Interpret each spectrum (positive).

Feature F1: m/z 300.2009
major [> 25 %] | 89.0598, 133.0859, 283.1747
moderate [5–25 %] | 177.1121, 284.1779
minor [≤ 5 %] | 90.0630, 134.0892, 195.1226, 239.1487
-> C12H26O7, seen as [M+NH4]+; assigned to Hexaethylene glycol, OCCOCCOCCOCCOCCOCCO. Class: Organooxygen compounds. (p = 0.94). tR 1.5 min.
Candidates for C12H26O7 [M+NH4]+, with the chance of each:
- 0.94 Hexaethylene glycol, OCCOCCOCCOCCOCCOCCO
- 0.06 something else

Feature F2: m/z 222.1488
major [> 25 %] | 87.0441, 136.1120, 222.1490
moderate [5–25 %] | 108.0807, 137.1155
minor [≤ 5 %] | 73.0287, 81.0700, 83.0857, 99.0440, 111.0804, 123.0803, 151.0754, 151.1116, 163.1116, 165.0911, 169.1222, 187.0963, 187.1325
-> The ion is C13H20NO2+. (p = 1.00). tR 1.7 min.

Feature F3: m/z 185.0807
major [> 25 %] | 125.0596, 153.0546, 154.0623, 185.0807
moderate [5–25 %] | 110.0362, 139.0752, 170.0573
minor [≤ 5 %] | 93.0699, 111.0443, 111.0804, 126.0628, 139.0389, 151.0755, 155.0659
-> 3,4,5-Trimethoxyphenol, C9H12O4, [M+H]+, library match (level 2). SMILES COc1cc(O)cc(OC)c1OC. (Phenols). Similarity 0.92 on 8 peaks. tR 1.6 min.

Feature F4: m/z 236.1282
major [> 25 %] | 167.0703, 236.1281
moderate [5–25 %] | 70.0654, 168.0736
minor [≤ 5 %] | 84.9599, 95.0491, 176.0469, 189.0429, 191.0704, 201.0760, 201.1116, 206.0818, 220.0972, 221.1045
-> The ion is C13H18NO3+. (p = 0.98). tR 1.6 min.

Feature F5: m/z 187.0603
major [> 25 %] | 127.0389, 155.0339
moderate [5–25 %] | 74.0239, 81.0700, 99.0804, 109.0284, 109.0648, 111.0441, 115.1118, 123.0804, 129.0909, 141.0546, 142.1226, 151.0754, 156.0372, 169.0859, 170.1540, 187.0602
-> Likely formula C8H10O5 ([M+H]+, ion C8H11O5+). (p = 0.94). tR 1.6 min.
Candidates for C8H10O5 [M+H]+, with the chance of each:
- 0.14 methyl 2-(3-methoxy-5-oxo-2H-furan-2-yl)acetate, COC(=O)CC1OC(=O)C=C1OC
- 0.03 methyl 4-methoxy-2-methyl-5-oxo-2H-furan-3-carboxylate, COC(=O)C1=C(OC)C(=O)OC1C
- 0.83 something else

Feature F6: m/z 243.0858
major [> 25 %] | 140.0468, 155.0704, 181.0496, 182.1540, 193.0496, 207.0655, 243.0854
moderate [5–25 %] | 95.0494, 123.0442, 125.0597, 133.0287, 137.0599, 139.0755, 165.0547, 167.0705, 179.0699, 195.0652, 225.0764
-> The ion is C11H15O6+. Class: Organooxygen compounds. (p = 1.00). tR 1.1 min.

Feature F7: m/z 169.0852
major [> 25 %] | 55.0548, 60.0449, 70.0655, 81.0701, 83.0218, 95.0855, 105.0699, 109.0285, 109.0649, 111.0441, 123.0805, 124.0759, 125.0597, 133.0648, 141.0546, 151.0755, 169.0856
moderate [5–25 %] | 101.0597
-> Precursor ion composition C9H13O3+; no structure assigned. tR 1.3 min.

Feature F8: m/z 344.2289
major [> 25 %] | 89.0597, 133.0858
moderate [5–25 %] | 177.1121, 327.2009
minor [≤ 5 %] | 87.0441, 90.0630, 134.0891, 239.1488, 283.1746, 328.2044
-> C14H30O8, seen as [M+NH4]+; assigned to heptaethylene glycol, OCCOCCOCCOCCOCCOCCOCCO. Class: Organooxygen compounds. (p = 0.96). tR 1.7 min.
Candidates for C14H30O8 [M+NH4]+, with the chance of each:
- 0.96 heptaethylene glycol, OCCOCCOCCOCCOCCOCCOCCO
- 0.04 something else

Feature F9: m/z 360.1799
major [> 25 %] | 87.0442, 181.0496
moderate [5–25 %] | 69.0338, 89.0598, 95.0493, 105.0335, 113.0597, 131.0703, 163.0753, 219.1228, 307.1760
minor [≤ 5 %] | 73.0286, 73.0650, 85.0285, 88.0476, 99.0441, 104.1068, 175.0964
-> The ion is C20H26NO5+. (p = 0.99). tR 1.6 min.

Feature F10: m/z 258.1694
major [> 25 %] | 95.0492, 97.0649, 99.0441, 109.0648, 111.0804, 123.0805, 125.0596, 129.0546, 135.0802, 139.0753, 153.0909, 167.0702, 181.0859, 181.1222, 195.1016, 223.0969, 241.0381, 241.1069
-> The ion is C13H24NO4+. (p = 0.92). tR 1.6 min.

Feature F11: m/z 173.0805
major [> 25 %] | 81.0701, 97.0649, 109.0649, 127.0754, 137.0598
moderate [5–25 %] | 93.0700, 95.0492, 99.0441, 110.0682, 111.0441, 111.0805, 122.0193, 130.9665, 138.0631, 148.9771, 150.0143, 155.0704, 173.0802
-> The ion is C8H13O4+. (p = 0.99). tR 1.3 min.

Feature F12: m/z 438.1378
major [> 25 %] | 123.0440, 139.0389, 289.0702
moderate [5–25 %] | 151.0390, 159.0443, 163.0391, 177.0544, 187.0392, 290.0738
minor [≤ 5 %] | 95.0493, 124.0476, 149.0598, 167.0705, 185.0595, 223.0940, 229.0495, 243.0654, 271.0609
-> Likely formula C20H20O10 ([M+NH4]+, ion C20H24NO10+). Class: Flavonoids. (p = 0.99). tR 1.5 min.

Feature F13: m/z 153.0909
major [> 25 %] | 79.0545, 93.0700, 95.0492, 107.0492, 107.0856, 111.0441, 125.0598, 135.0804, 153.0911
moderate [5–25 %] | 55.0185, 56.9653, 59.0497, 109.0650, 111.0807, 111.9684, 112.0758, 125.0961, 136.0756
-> The ion is C9H13O2+. (p = 1.00). tR 1.2 min.

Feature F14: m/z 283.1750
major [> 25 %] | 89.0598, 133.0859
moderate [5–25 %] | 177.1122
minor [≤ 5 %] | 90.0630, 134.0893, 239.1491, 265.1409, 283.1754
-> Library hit: Hexaethylene glycol; C12H26O7; [M+H]+; O(CCO)CCOCCOCCOCCOCCO. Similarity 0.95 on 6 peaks. tR 1.5 min.

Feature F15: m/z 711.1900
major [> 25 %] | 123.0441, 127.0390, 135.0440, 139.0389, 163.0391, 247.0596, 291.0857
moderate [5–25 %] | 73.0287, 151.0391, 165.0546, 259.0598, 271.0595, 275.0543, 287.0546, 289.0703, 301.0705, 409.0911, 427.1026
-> Likely formula C35H34O16 ([M+H]+, ion C35H35O16+). Class: Flavonoids. (p = 0.98). tR 1.5 min.
Candidates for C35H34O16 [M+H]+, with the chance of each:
- 0.16 Oc1cc(O)c2c(c1)OC(c1ccc(O)c(O)c1)C(OC1OCC(O)C(O)C1O)C2c1c(O)cc(O)c2c1OC(c1ccc(O)c(O)c1)C(O)C2 (in silico)
- 0.06 Oc1cc(O)c2c(c1)OC(c1ccc(O)c(O)c1)C(O)C2c1c(OC2OCC(O)C(O)C2O)cc(O)c2c1OC(c1ccc(O)c(O)c1)C(O)C2
- 0.78 something else

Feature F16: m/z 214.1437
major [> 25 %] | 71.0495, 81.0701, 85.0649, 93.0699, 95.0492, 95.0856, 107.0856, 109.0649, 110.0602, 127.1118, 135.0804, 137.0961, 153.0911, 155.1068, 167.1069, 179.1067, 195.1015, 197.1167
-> The ion is C11H20NO3+. (p = 1.00). tR 1.6 min.

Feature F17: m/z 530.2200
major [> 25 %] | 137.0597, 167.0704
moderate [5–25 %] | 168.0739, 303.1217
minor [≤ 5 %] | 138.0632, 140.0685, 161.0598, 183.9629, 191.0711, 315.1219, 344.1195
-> Likely formula C24H32O12 ([M+NH4]+, ion C24H36NO12+). (p = 0.99). tR 1.1 min.

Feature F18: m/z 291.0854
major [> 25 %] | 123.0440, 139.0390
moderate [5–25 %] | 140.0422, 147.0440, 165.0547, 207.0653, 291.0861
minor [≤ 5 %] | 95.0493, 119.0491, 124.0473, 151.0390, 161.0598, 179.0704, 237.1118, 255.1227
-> [M+H]+ of epicatechin (C15H14O6); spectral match. C1(O)Cc2c(O)cc(O)cc2OC1c1ccc(O)c(O)c1 Ambiguous: 3`,4,4`,5,7-Pentahydroxyflavan (Oc1cc(O)c2c(c1)OC(c1ccc(O)c(O)c1)CC2O) fits too. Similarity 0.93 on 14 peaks. Co-elutes with F15, which gives this ion as a fragment: possibly formed in the source. tR 1.6 min.

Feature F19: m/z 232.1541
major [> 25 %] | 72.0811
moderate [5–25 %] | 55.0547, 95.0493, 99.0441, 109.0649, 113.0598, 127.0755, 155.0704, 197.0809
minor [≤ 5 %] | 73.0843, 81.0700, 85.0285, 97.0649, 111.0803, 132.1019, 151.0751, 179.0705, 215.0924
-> The ion is C11H22NO4+. (p = 1.00). tR 1.3 min.

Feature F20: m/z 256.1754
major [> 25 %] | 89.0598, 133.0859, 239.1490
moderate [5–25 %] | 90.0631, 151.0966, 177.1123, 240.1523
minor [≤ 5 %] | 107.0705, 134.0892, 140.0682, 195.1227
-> C10H22O6, seen as [M+NH4]+; assigned to pentaethylene glycol, OCCOCCOCCOCCOCCO. Class: Organooxygen compounds. (p = 0.91). tR 1.2 min.
Candidates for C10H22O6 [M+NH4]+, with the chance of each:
- 0.91 pentaethylene glycol, OCCOCCOCCOCCOCCO
- 0.09 something else

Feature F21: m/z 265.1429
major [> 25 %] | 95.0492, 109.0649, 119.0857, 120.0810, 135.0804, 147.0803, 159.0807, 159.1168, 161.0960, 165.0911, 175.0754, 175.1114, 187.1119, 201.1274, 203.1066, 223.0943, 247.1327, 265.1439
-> Precursor ion composition C15H21O4+; no structure assigned. tR 1.5 min.

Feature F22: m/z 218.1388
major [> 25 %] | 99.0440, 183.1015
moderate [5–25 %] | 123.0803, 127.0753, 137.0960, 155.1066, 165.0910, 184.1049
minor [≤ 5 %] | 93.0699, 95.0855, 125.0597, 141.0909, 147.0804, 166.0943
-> Likely formula C10H16O4 ([M+NH4]+, ion C10H20NO4+). (p = 0.99). tR 1.5 min.
Candidates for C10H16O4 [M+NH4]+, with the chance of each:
- 0.18 6,9-dioxo-decanoic acid, CC(=O)CCC(=O)CCCCC(=O)O
- 0.82 something else

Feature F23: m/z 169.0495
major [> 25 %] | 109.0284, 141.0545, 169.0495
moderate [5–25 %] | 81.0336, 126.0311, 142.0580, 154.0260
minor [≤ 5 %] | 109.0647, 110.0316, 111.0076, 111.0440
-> Likely formula C8H8O4 ([M+H]+, ion C8H9O4+). (p = 0.84). tR 1.6 min.
Candidates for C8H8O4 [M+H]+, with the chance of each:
- 0.30 2,6-Dimethoxyquinone, COC1=CC(=O)C=C(OC)C1=O
- 0.17 2,5-Dimethoxy-1,4-benzoquinone, COC1=CC(=O)C(OC)=CC1=O
- 0.09 4,5-dimethoxycyclohexa-3,5-diene-1,2-dione, COC1=CC(=O)C(=O)C=C1OC
- 0.05 3,5-dimethoxycyclohexa-3,5-diene-1,2-dione, COC1=CC(=O)C(=O)C(OC)=C1
- 0.39 something else

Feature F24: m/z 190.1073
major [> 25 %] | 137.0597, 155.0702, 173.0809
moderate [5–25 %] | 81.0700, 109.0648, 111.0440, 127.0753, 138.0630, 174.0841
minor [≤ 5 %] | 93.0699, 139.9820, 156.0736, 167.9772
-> The ion is C8H16NO4+. (p = 1.00). tR 1.4 min.

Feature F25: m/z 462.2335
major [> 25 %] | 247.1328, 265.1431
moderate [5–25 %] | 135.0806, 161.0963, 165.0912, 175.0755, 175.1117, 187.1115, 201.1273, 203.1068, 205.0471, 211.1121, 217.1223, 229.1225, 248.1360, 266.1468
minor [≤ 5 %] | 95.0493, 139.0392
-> Likely formula C21H32O10 ([M+NH4]+, ion C21H36NO10+). Class: Prenol lipids. (p = 0.99). tR 1.5 min.
Candidates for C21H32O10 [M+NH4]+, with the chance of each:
- 0.28 dihydrophaseic acid 4-O-glucoside, CC(C=CC1(O)C2(C)COC1(C)CC(OC1OC(CO)C(O)C(O)C1O)C2)=CC(=O)O
- 0.05 CC1C2(OC3OC(CO)C(O)C(O)C3O)CC34CC(=O)OC3(CC(O)C4C)C1(C)CO2
- 0.67 something else

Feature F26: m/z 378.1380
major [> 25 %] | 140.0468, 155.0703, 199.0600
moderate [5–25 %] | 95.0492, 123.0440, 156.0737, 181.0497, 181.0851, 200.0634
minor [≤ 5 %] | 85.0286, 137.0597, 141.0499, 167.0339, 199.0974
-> [M+NH4]+ of C15H20O10: Glucosyringic acid, COc1cc(C(=O)O)cc(OC)c1OC1OC(CO)C(O)C(O)C1O, or an isomer much like it. Class: Tannins. (p = 0.94). tR 1.4 min.
Candidates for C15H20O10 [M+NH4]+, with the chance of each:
- 0.40 Glucosyringic acid, COc1cc(C(=O)O)cc(OC)c1OC1OC(CO)C(O)C(O)C1O
- 0.12 Benzoic acid + 1O, 2MeO, O-Hex, COc1cc(C(=O)OC2OC(CO)C(O)C(O)C2O)cc(OC)c1O
- 0.48 something else

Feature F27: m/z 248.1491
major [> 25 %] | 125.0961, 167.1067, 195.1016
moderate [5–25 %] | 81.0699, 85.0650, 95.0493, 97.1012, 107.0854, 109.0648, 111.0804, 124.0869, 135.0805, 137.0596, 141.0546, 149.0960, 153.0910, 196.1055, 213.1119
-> Likely formula C11H18O5 ([M+NH4]+, ion C11H22NO5+). (p = 0.98). tR 1.4 min.

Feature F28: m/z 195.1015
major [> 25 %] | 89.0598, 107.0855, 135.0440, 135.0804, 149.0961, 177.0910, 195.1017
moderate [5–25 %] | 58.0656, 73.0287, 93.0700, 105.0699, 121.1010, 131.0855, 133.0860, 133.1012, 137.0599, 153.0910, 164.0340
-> The ion is C11H15O3+. (p = 1.00). tR 1.4 min.

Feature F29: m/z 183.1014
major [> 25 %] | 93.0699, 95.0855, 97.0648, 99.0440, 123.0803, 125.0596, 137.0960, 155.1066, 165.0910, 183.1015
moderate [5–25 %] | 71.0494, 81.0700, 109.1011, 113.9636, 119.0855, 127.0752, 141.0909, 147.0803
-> The ion is C10H15O3+. (p = 1.00). tR 1.5 min.

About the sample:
Sample origin: Homo sapiens
MS platform: Q Exactive
Study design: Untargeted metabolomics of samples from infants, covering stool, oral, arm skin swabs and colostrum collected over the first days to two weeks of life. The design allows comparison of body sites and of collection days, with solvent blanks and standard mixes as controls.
Sample: method: C18 reverse phase, positive ESI, Q Exactive; time: day 6; extract: ethanol-water (9:1); material: oral cavity swab
